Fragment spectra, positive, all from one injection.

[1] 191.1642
m/z 57.0702 (13%)(C4H9+) 59.0494 (100%)(C3H7O+) 73.0286 (23%)(C3H5O2+) 85.1013 (23%)(C6H13+) 89.0598 (21%)(C4H9O2+) 101.0595 (8%)(C5H9O2+ (C5H14O lost)) 107.0856 (17%)(C8H11+ (C2H12O3 lost)) 121.1012 (10%)(C9H13+ (CH10O3 lost)) 135.0804 (6%) 135.1170 (28%) 145.0649 (10%) 145.1011 (9%) 173.0602 (20%) 173.0962 (26%)
Assignment: Ion C10H23O3+, likely [M+H]+ of C10H22O3; structure open. It comes off at 20.4 min.

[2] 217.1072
m/z 55.0546 (4%)(C4H7+) 57.0703 (2%) 67.0544 (2%) 69.0700 (22%)(C5H9+) 71.0493 (2%) 74.0431 (2%) 81.0700 (2%) 83.0492 (5%)(C5H7O+) 83.0855 (2%) 85.0648 (2%) 89.0598 (11%)(C4H9O2+) 97.1014 (4%)(C7H13+) 100.0755 (2%) 101.0598 (6%)(C5H9O2+) 107.0858 (3%) 108.9744 (2%) 111.0442 (24%)(C6H7O2+) 111.1169 (41%)(C8H15+) 121.1014 (3%)(C9H13+ (CH4O5 lost)) 125.0962 (14%)(C8H13O+ (C2H4O4 lost)) 129.0548 (18%)(C6H9O3+ (C4H8O2 lost)) 129.1275 (6%)(C8H17O+ (C2O4 lost)) 135.0806 (4%)(C9H11O+ (CH6O4 lost)) 139.1120 (3%)(C9H15O+ (CH2O4 lost)) 147.0658 (2%) 153.0913 (3%)(C9H13O2+ (CH2O2 + H2O lost)) 155.0704 (58%)(C8H11O3+ (C2H6O2 lost)) 167.0405 (2%) 173.0811 (73%)(C8H13O4+ (C2H4O lost)) 187.2228 (2%) 199.0968 (7%)(C10H15O4+ (H2O lost)) 203.1280 (15%) 217.1068 (100%)(C10H17O5+ precursor)
Assignment: Best ion formula, uncertain: C10H17O5+. It comes off at 20.4 min.

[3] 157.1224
m/z 55.0181 (4%) 55.0545 (29%)(C4H7+) 57.0338 (6%)(C3H5O+) 57.0701 (8%)(C4H9+) 59.0494 (4%)(C3H7O+ (C6H10O lost)) 67.0544 (8%)(C5H7+ (C4H10O2 lost)) 69.0335 (3%) 69.0700 (100%)(C5H9+ (C4H8O2 lost)) 71.0492 (7%)(C4H7O+ (C5H10O lost)) 73.0649 (3%) 79.0544 (15%)(C6H7+ (C3H10O2 lost)) 81.0700 (28%)(C6H9+ (C3H8O2 lost)) 83.0126 (5%) 83.0493 (16%)(C5H7O+ (C4H10O lost)) 83.0856 (24%)(C6H11+ (C3H6O2 lost)) 85.0648 (6%)(C5H9O+ (C4H8O lost)) 93.0700 (43%)(C7H9+ (C2H8O2 lost)) 95.0856 (33%)(C7H11+ (C2H6O2 lost)) 97.0284 (4%) 97.0649 (47%)(C6H9O+ (C3H8O lost)) 97.1013 (64%)(C7H13+ (C2H4O2 lost)) 99.0441 (5%)(C5H7O2+ (C4H10 lost)) 99.0805 (8%)(C6H11O+ (C3H6O lost)) 101.0235 (6%) 101.0598 (5%)(C5H9O2+ (C4H8 lost)) 111.0441 (5%) 111.0806 (50%)(C7H11O+ (C2H6O lost)) 111.1169 (43%)(C8H15+ (CH2O2 lost)) 115.0755 (3%) 121.0648 (6%) 121.1012 (59%)(C9H13+ (2 H2O lost)) 129.0910 (4%) 139.0755 (62%) 139.1119 (88%)(C9H15O+ (H2O lost)) 143.0339 (6%) 157.1226 (30%)(C9H17O2+ precursor)
Assignment: Ion C9H17O2+, likely [M+H]+ of C9H16O2; structure open. Likely class: Lactones. It comes off at 20.5 min.
Chance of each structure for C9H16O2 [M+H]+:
  Hept-trans-2-en-1-yl acetate, CCCCC=CCOC(C)=O 3%
  hex-2-en-1-yl propanoate, CCCC=CCOC(=O)CC 3%
  Delta-nonalactone, CCCCC1CCCC(=O)O1 3%
  Allyl hexanoate, C=CCOC(=O)CCCCC 3%
  other 88%

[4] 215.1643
m/z 52.0236 (3%) 68.9954 (4%) 69.0700 (5%)(C5H9+) 71.0492 (12%)(C4H7O+) 81.0700 (8%)(C6H9+) 83.0855 (5%)(C6H11+) 89.0597 (4%) 95.0855 (13%)(C7H11+) 97.0648 (10%)(C6H9O+) 99.0442 (5%)(C5H7O2+) 109.1011 (23%)(C8H13+) 119.0860 (5%)(C9H11+ (C3H12O3 lost)) 121.1011 (5%)(C9H13+ (C3H10O3 lost)) 123.0804 (17%) 123.1172 (4%)(C9H15+ (C3H8O3 lost)) 127.0747 (5%)(C7H11O2+ (C5H12O lost)) 127.1118 (100%)(C8H15O+ (C4H8O2 lost)) 129.0547 (6%)(C6H9O3+ (C6H14 lost)) 137.0963 (6%)(C9H13O+ (C3H10O2 lost)) 147.1166 (9%)(C11H15+ (CH8O3 lost)) 150.9112 (4%) 151.1481 (4%)(C11H19+ (CH2O2 + H2O lost)) 173.1172 (6%)(C9H17O3+ (C3H6 lost)) 177.9594 (4%) 183.1383 (5%)(C11H19O2+ (CH4O lost)) 201.1487 (6%)(C11H21O3+ (CH2 lost))
Assignment: Ion C12H23O3+, likely [M+H]+ of C12H22O3; structure open. It comes off at 20.5 min.

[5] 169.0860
m/z 57.0702 (3%) 67.0544 (4%)(C5H7+) 69.0701 (4%)(C5H9+) 71.0493 (4%)(C4H7O+ (C5H6O2 lost)) 79.0543 (3%) 81.0700 (19%)(C6H9+ (C3H4O3 lost)) 85.0649 (3%) 91.0544 (3%) 93.0700 (17%)(C7H9+ (C2H4O3 lost)) 95.0494 (4%) 95.0856 (16%)(C7H11+ (C2H2O3 lost)) 105.0700 (5%)(C8H9+ (CH2O2 + H2O lost)) 107.0856 (100%)(C8H11+ (CH2O3 lost)) 109.0649 (21%)(C7H9O+ (C2H4O2 lost)) 109.1013 (29%) 111.0440 (4%) 111.0807 (4%)(C7H11O+ (C2H2O2 lost)) 111.1169 (2%) 123.0805 (12%)(C8H11O+ (CH2O2 lost)) 123.1169 (41%) 133.1014 (18%) 141.0911 (3%) 151.0755 (6%)(C9H11O2+ (H2O lost)) 151.1119 (52%) 151.1482 (2%) 169.0861 (10%)(C9H13O3+ precursor)
Assignment: Ion C9H13O3+, likely [M+H]+ of C9H12O3; structure open. It comes off at 20.5 min.

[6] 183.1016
m/z 57.0701 (4%) 65.0910 (2%) 67.0544 (5%)(C5H7+) 69.0699 (5%)(C5H9+) 71.0492 (4%) 81.0700 (15%)(C6H9+) 85.0649 (2%) 93.0702 (2%) 95.0492 (6%)(C6H7O+ (C4H8O2 lost)) 95.0856 (17%)(C7H11+ (C3H4O3 lost)) 97.0647 (3%) 98.9842 (12%) 99.0439 (4%) 99.0805 (2%) 105.0336 (100%)(C7H5O+ (C3H10O2 lost)) 109.0648 (5%)(C7H9O+ (C3H6O2 lost)) 109.1012 (7%)(C8H13+ (C2H2O3 lost)) 113.0961 (3%) 113.9637 (9%) 119.0857 (4%) 121.1011 (5%)(C9H13+ (CH2O3 lost)) 123.0804 (14%)(C8H11O+ (C2H4O2 lost)) 123.1170 (14%) 127.0155 (11%) 131.9743 (10%) 137.0961 (8%)(C9H13O+ (CH2O2 lost)) 137.1325 (10%) 147.0807 (2%) 147.1169 (7%) 155.0463 (4%) 159.9691 (3%) 165.0914 (12%)(C10H13O2+ (H2O lost)) 165.1276 (10%) 183.1014 (10%)(C10H15O3+ precursor)
Assignment: Ion C10H15O3+, likely [M+H]+ of C10H14O3; structure open. It comes off at 20.5 min.

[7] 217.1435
m/z 55.0546 (7%)(C4H7+) 57.0702 (3%) 66.0523 (2%) 69.0700 (30%)(C5H9+) 71.0493 (3%) 71.0856 (4%) 73.0648 (2%) 73.9934 (2%) 83.0491 (7%)(C5H7O+) 83.0855 (7%)(C6H11+) 89.0598 (20%)(C4H9O2+) 93.0700 (4%)(C7H9+) 97.1012 (10%)(C7H13+) 101.0598 (10%)(C5H9O2+) 107.0857 (3%) 111.0440 (37%)(C6H7O2+) 111.1169 (63%)(C8H15+) 121.1013 (4%) 125.0961 (19%)(C8H13O+ (C3H8O3 lost)) 129.0545 (19%)(C6H9O3+ (C5H12O lost)) 129.0697 (3%) 129.1275 (7%)(C8H17O+ (C3H4O3 lost)) 135.0806 (4%) 139.1118 (4%)(C9H15O+ (C2H6O3 lost)) 153.0914 (5%)(C9H13O2+ (C2H8O2 lost)) 155.0703 (81%)(C8H11O3+ (C3H10O lost)) 157.1222 (3%) 173.0810 (100%)(C8H13O4+ (C3H8 lost)) 181.9776 (3%) 199.0968 (14%) 203.1277 (26%)(C10H19O4+ (CH2 lost)) 217.1471 (3%)
Assignment: Ion C11H21O4+, likely [M+H]+ of C11H20O4; structure open. It comes off at 20.5 min.

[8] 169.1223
m/z 55.0545 (2%) 67.0542 (6%)(C5H7+) 69.0700 (4%) 71.0492 (5%)(C4H7O+ (C6H10O lost)) 79.0543 (3%) 81.0699 (20%)(C6H9+ (C4H8O2 lost)) 83.0856 (2%) 85.0647 (2%) 91.0543 (4%)(C7H7+ (C3H10O2 lost)) 93.0700 (15%)(C7H9+ (C3H8O2 lost)) 95.0491 (3%) 95.0856 (15%)(C7H11+ (C3H6O2 lost)) 99.0805 (2%) 105.0698 (4%)(C8H9+ (C2H8O2 lost)) 107.0856 (100%)(C8H11+ (C2H6O2 lost)) 109.0648 (19%)(C7H9O+ (C3H8O lost)) 109.1013 (27%)(C8H13+ (C2H4O2 lost)) 111.0441 (3%) 111.0804 (5%)(C7H11O+ (C3H6O lost)) 123.0806 (11%)(C8H11O+ (C2H6O lost)) 123.1169 (35%)(C9H15+ (CH2O2 lost)) 127.0753 (3%) 133.1012 (16%)(C10H13+ (2 H2O lost)) 141.1274 (2%) 151.0754 (4%) 151.1118 (51%)(C10H15O+ (H2O lost)) 169.1223 (20%)(C10H17O2+ precursor)
Assignment: The ion is C10H17O2+. It comes off at 20.6 min.

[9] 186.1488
m/z 59.9354 (14%) 66.9224 (13%) 71.0858 (13%)(C5H11+) 93.0574 (40%) 93.0701 (28%)(C7H9+ (C3H11NO2 lost)) 107.0855 (100%)(C8H11+ (C2H9NO2 lost)) 109.0648 (22%)(C7H9O+ (C3H11NO lost)) 109.1011 (25%)(C8H13+ (C2H7NO2 lost)) 123.0801 (17%)(C8H11O+ (C2H9NO lost)) 123.1168 (27%)(C9H15+ (CH5NO2 lost)) 133.9648 (21%) 145.1223 (22%)(C8H17O2+ (C2H3N lost)) 150.9676 (23%) 151.1118 (30%)(C10H15O+ (H2O + NH3 lost)) 162.9673 (26%) 168.1095 (32%) 168.1460 (18%)
Assignment: The ion is C10H20NO2+. It comes off at 20.6 min.

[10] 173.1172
m/z 57.0702 (13%)(C4H9+) 67.0543 (33%)(C5H7+) 71.0492 (18%)(C4H7O+) 81.0700 (19%)(C6H9+ (C3H8O3 lost)) 83.0492 (12%)(C5H7O+ (C4H10O2 lost)) 85.0649 (19%)(C5H9O+ (C4H8O2 lost)) 89.0600 (10%)(C4H9O2+ (C5H8O lost)) 93.0701 (11%)(C7H9+ (C2H8O3 lost)) 95.0492 (18%)(C6H7O+ (C3H10O2 lost)) 95.0856 (88%)(C7H11+ (C2H6O3 lost)) 99.0440 (9%)(C5H7O2+ (C4H10O lost)) 99.0801 (8%)(C6H11O+ (C3H6O2 lost)) 101.0598 (11%)(C5H9O2+ (C4H8O lost)) 109.0647 (11%)(C7H9O+ (C2H8O2 lost)) 109.1012 (100%)(C8H13+ (CH2O2 + H2O lost)) 111.0442 (10%)(C6H7O2+ (C3H10O lost)) 111.1169 (10%)(C8H15+ (CH2O3 lost)) 113.0598 (44%)(C6H9O2+ (C3H8O lost)) 113.0962 (17%)(C7H13O+ (C2H4O2 lost)) 117.0699 (9%) 117.0911 (11%)(C6H13O2+ (C3H4O lost)) 119.0858 (13%)(C9H11+ (3 H2O lost)) 127.0756 (14%)(C7H11O2+ (C2H6O lost)) 127.1119 (23%)(C8H15O+ (CH2O2 lost)) 137.0962 (22%)(C9H13O+ (2 H2O lost)) 140.9518 (8%) 141.0912 (13%)(C8H13O2+ (CH4O lost)) 145.1011 (13%) 149.9618 (18%) 150.0143 (18%) 155.0707 (33%) 155.1066 (38%)(C9H15O2+ (H2O lost)) 155.1432 (9%) 159.1019 (10%)(C8H15O3+ (CH2 lost)) 167.9722 (15%) 173.1176 (15%)(C9H17O3+ precursor)
Assignment: Ion C9H17O3+, likely [M+H]+ of C9H16O3; structure open. It comes off at 20.6 min.

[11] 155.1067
m/z 55.0545 (4%) 57.0338 (7%)(C3H5O+ (C6H10O lost)) 57.0702 (6%)(C4H9+ (C5H6O2 lost)) 67.0544 (33%)(C5H7+ (C4H8O2 lost)) 69.0336 (3%) 69.0698 (4%) 71.0492 (13%)(C4H7O+ (C5H8O lost)) 79.0542 (4%) 81.0335 (5%)(C5H5O+ (C4H10O lost)) 81.0699 (38%)(C6H9+ (C3H6O2 lost)) 83.0856 (4%) 85.0285 (5%)(C4H5O2+ (C5H10 lost)) 85.0648 (9%)(C5H9O+ (C4H6O lost)) 91.0544 (4%)(C7H7+ (C2H8O2 lost)) 93.0699 (12%)(C7H9+ (C2H6O2 lost)) 95.0493 (11%)(C6H7O+ (C3H8O lost)) 95.0856 (75%)(C7H11+ (C2H4O2 lost)) 97.0649 (10%)(C6H9O+ (C3H6O lost)) 97.1012 (5%)(C7H13+ (C2H2O2 lost)) 98.9842 (4%) 99.0442 (5%)(C5H7O2+ (C4H8 lost)) 99.0806 (4%)(C6H11O+ (C3H4O lost)) 109.0649 (10%)(C7H9O+ (C2H6O lost)) 109.1012 (100%)(C8H13+ (CH2O2 lost)) 111.0806 (6%)(C7H11O+ (C2H4O lost)) 113.0598 (6%)(C6H9O2+ (C3H6 lost)) 113.0962 (4%) 113.9637 (7%) 119.0856 (14%)(C9H11+ (2 H2O lost)) 127.0756 (5%)(C7H11O2+ (C2H4 lost)) 127.1117 (6%)(C8H15O+ (CO lost)) 131.9745 (12%) 137.0598 (5%) 137.0962 (44%)(C9H13O+ (H2O lost)) 137.1324 (15%) 155.1067 (31%)(C9H15O2+ precursor)
Assignment: Ion C9H15O2+, likely [M+H]+ of C9H14O2; structure open. It comes off at 20.7 min.
Chance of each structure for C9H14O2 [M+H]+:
  5-pent-1-enyloxolan-2-one, CCCC=CC1CCC(=O)O1 18%
  other 82%

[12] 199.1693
m/z 55.0546 (9%)(C4H7+) 57.0702 (4%) 67.0545 (5%)(C5H7+) 69.0700 (83%)(C5H9+) 71.0857 (3%) 83.0856 (17%)(C6H11+) 85.0650 (4%)(C5H9O+) 93.0700 (6%)(C7H9+) 95.0857 (5%)(C7H11+) 97.0649 (7%)(C6H9O+) 97.1013 (10%)(C7H13+) 107.0857 (5%)(C8H11+ (C4H12O2 lost)) 109.1014 (9%)(C8H13+ (C4H10O2 lost)) 111.0806 (8%)(C7H11O+ (C5H12O lost)) 111.1169 (100%)(C8H15+ (C4H8O2 lost)) 121.1014 (14%)(C9H13+ (C3H10O2 lost)) 123.0805 (6%) 123.1170 (7%)(C9H15+ (C3H8O2 lost)) 125.0964 (5%)(C8H13O+ (C4H10O lost)) 128.9034 (4%) 135.1173 (6%)(C10H15+ (C2H8O2 lost)) 139.0753 (9%) 139.1120 (6%)(C9H15O+ (C3H8O lost)) 150.0883 (3%) 163.0756 (5%) 163.1483 (17%)(C12H19+ (2 H2O lost)) 181.0859 (5%) 181.1228 (11%) 181.1591 (10%)(C12H21O+ (H2O lost)) 199.1696 (12%)(C12H23O2+ precursor)
Assignment: The ion is C12H23O2+. It comes off at 20.7 min.

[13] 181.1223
m/z 57.9712 (3%) 75.9972 (4%) 81.0702 (4%)(C6H9+) 89.0600 (4%) 95.0857 (5%)(C7H11+ (C4H6O2 lost)) 102.0995 (6%) 105.0336 (4%) 107.0702 (4%) 107.0856 (9%)(C8H11+ (C3H6O2 lost)) 109.1014 (4%)(C8H13+ (C3H4O2 lost)) 111.0807 (4%)(C7H11O+ (C4H6O lost)) 121.1012 (17%)(C9H13+ (C2H4O2 lost)) 123.0805 (40%)(C8H11O+ (C3H6O lost)) 123.1170 (4%)(C9H15+ (C2H2O2 lost)) 125.0596 (4%)(C7H9O2+ (C4H8 lost)) 135.1167 (20%)(C10H15+ (CH2O2 lost)) 145.1016 (5%)(C11H13+ (2 H2O lost)) 163.1120 (14%)(C11H15O+ (H2O lost)) 163.1482 (15%) 164.1361 (6%) 181.1225 (100%)(C11H17O2+ precursor)
Assignment: The ion is C11H17O2+. It comes off at 20.7 min.

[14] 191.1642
m/z 57.0701 (23%)(C4H9+) 59.0494 (100%)(C3H7O+) 69.0702 (7%)(C5H9+) 73.0284 (13%)(C3H5O2+) 77.8730 (7%) 85.1013 (23%)(C6H13+) 89.0597 (23%)(C4H9O2+) 93.0701 (10%)(C7H9+ (C3H14O3 lost)) 95.0855 (9%)(C7H11+ (C3H12O3 lost)) 107.0702 (13%)(C4H11O3+ (C6H12 lost)) 118.9588 (8%) 121.1012 (13%)(C9H13+ (CH10O3 lost)) 131.0856 (7%) 135.0807 (13%) 135.1168 (21%) 145.0647 (11%) 145.1011 (17%) 172.9779 (11%) 173.0602 (10%) 173.0961 (30%)
Assignment: Ion C10H23O3+, likely [M+H]+ of C10H22O3; structure open. It comes off at 20.8 min.

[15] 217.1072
m/z 55.0545 (4%)(C4H7+) 59.0494 (2%) 69.0700 (24%)(C5H9+) 71.0492 (2%) 83.0492 (5%)(C5H7O+) 83.0855 (3%) 89.0598 (10%)(C4H9O2+) 93.0700 (2%) 96.1048 (2%) 97.1012 (6%)(C7H13+) 101.0598 (6%)(C5H9O2+) 107.0856 (3%)(C8H11+) 111.0441 (27%)(C6H7O2+) 111.1169 (44%)(C8H15+) 121.1010 (2%) 125.0962 (14%)(C8H13O+ (C2H4O4 lost)) 127.0759 (2%) 129.0547 (14%)(C6H9O3+ (C4H8O2 lost)) 129.1275 (4%)(C8H17O+ (C2O4 lost)) 135.0806 (3%)(C9H11O+ (CH6O4 lost)) 139.1118 (3%)(C9H15O+ (CH2O4 lost)) 147.0654 (3%) 153.0914 (2%) 153.1386 (2%) 155.0703 (59%)(C8H11O3+ (C2H6O2 lost)) 173.0810 (68%)(C8H13O4+ (C2H4O lost)) 175.1116 (2%) 199.0966 (5%)(C10H15O4+ (H2O lost)) 203.1278 (14%) 217.1064 (100%)(C10H17O5+ precursor)
Assignment: Best ion formula, uncertain: C10H17O5+. It comes off at 20.8 min.

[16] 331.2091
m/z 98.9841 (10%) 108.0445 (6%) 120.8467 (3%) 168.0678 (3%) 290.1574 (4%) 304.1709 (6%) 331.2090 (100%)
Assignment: Unassigned. It comes off at 20.8 min.

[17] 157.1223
m/z 55.0182 (3%) 55.0546 (22%)(C4H7+) 57.0338 (4%) 57.0702 (9%)(C4H9+) 67.0545 (9%)(C5H7+ (C4H10O2 lost)) 69.0337 (3%) 69.0700 (100%)(C5H9+ (C4H8O2 lost)) 71.0492 (10%)(C4H7O+ (C5H10O lost)) 73.0649 (3%) 79.0543 (12%)(C6H7+ (C3H10O2 lost)) 81.0700 (31%)(C6H9+ (C3H8O2 lost)) 83.0129 (5%) 83.0492 (12%)(C5H7O+ (C4H10O lost)) 83.0856 (24%)(C6H11+ (C3H6O2 lost)) 85.0648 (3%) 93.0700 (37%)(C7H9+ (C2H8O2 lost)) 95.0493 (5%)(C6H7O+ (C3H10O lost)) 95.0856 (33%)(C7H11+ (C2H6O2 lost)) 97.0650 (44%)(C6H9O+ (C3H8O lost)) 97.1013 (57%)(C7H13+ (C2H4O2 lost)) 99.0440 (3%) 99.0805 (11%)(C6H11O+ (C3H6O lost)) 101.0235 (5%) 101.0599 (5%)(C5H9O2+ (C4H8 lost)) 111.0441 (6%) 111.0805 (37%)(C7H11O+ (C2H6O lost)) 111.1170 (36%)(C8H15+ (CH2O2 lost)) 115.0755 (3%) 121.0649 (8%) 121.1013 (55%)(C9H13+ (2 H2O lost)) 129.0910 (5%)(C7H13O2+ (C2H4 lost)) 133.9746 (4%) 139.0756 (58%) 139.1119 (87%)(C9H15O+ (H2O lost)) 143.0342 (5%) 157.1225 (34%)(C9H17O2+ precursor)
Assignment: Ion C9H17O2+, likely [M+H]+ of C9H16O2; structure open. It comes off at 20.8 min.
Chance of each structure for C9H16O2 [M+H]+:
  Hept-trans-2-en-1-yl acetate, CCCCC=CCOC(C)=O 3%
  hex-2-en-1-yl propanoate, CCCC=CCOC(=O)CC 3%
  Delta-nonalactone, CCCCC1CCCC(=O)O1 3%
  Allyl hexanoate, C=CCOC(=O)CCCCC 3%
  other 88%

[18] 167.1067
m/z 57.0337 (2%)(C3H5O+) 79.0544 (5%)(C6H7+ (C4H8O2 lost)) 81.0700 (4%)(C6H9+ (C4H6O2 lost)) 93.0700 (10%)(C7H9+ (C3H6O2 lost)) 95.0490 (2%)(C6H7O+ (C4H8O lost)) 95.0856 (7%)(C7H11+ (C3H4O2 lost)) 97.0285 (7%)(C5H5O2+ (C5H10 lost)) 97.0650 (5%)(C6H9O+ (C4H6O lost)) 104.1385 (3%) 105.0336 (8%)(C7H5O+ (C3H10O lost)) 107.0857 (23%)(C8H11+ (C2H4O2 lost)) 109.0649 (11%)(C7H9O+ (C3H6O lost)) 109.1011 (6%)(C8H13+ (C2H2O2 lost)) 110.0835 (3%) 111.0205 (15%) 111.0440 (5%)(C6H7O2+ (C4H8 lost)) 121.1012 (26%)(C9H13+ (CH2O2 lost)) 123.0806 (4%)(C8H11O+ (C2H4O lost)) 123.1170 (6%)(C9H15+ (CO2 lost)) 125.0599 (4%)(C7H9O2+ (C3H6 lost)) 125.0961 (7%)(C8H13O+ (C2H2O lost)) 131.0858 (5%)(C10H11+ (2 H2O lost)) 139.0520 (5%) 139.0756 (15%)(C8H11O2+ (C2H4 lost)) 139.1119 (4%)(C9H15O+ (CO lost)) 149.0235 (24%) 149.0450 (3%) 149.0960 (19%)(C10H13O+ (H2O lost)) 149.1326 (17%) 167.1069 (100%)(C10H15O2+ precursor)
Assignment: The ion is C10H15O2+. Possibly formed in the source. It comes off at 20.9 min.

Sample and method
Instrument: Q Exactive HF
Sample: method: positive mode LC-MS/MS, Q Exactive HF; run type: blank
Dataset: DOM Interlab-LCMS 2021 - Lab24
Accession: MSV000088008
